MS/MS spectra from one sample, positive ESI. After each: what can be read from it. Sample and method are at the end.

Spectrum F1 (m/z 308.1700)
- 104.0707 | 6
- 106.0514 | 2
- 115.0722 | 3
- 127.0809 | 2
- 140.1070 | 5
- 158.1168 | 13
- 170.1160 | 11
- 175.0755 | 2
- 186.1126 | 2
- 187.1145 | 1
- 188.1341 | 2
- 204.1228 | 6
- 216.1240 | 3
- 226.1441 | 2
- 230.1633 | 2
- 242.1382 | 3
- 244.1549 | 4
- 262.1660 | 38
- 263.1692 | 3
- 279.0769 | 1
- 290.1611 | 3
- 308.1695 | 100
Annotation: Likely formula C13H25NO7 ([M+H]+, ion C13H26NO7+). Class: Carboxylic acids and derivatives. RT 0.8 min.
Chance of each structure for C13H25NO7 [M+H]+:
  O=C(O)CCCCCCC(NCC(O)C(O)CO)C(=O)O (in silico): 0.22
  none of these: 0.78
Fragment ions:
  m/z 308.1695 C13H26NO7+ precursor
  m/z 290.1611 C13H24NO6+ (loss of H2O)
  m/z 262.1660 C12H24NO5+ (loss of CH2O2)
  m/z 244.1549 C12H22NO4+ (loss of CH2O2 + H2O)
  m/z 242.1382 C12H20NO4+ (loss of CH6O3)
  m/z 226.1441 C12H20NO3+ (loss of CH6O4)
  m/z 216.1240 C10H18NO4+ (loss of C3H8O3)
  m/z 204.1228 C9H18NO4+
  m/z 186.1126 C9H16NO3+
  m/z 175.0755 C11H11O2+
  m/z 158.1168 C8H16NO2+
  m/z 140.1070 C8H14NO+
  m/z 104.0707 C4H10NO2+

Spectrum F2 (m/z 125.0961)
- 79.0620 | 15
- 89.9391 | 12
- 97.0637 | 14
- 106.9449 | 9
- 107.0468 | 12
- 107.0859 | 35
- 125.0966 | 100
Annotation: Likely formula C8H12O ([M+H]+, ion C8H13O+). RT 1.0 min.
Chance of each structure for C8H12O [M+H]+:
  2-butylfuran, CCCCc1ccco1: 0.21
  3-methylcyclohept-3-en-1-one, CC1=CCCCC(=O)C1: 0.03
  none of these: 0.76
Fragment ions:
  m/z 125.0966 C8H13O+ precursor
  m/z 107.0859 C8H11+ (loss of H2O)
  m/z 97.0637 C6H9O+ (loss of C2H4)

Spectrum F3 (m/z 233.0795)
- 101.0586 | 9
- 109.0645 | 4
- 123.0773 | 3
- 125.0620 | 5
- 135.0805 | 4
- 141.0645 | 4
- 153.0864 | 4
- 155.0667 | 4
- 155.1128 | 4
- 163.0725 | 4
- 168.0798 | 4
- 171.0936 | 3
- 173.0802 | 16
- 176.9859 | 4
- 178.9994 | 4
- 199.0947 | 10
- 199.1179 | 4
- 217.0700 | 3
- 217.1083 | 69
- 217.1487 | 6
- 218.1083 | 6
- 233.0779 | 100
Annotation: Unknown. RT 1.0 min.

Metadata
Organism listed for the study: Homo sapiens
Acquired on: maXis
Preparation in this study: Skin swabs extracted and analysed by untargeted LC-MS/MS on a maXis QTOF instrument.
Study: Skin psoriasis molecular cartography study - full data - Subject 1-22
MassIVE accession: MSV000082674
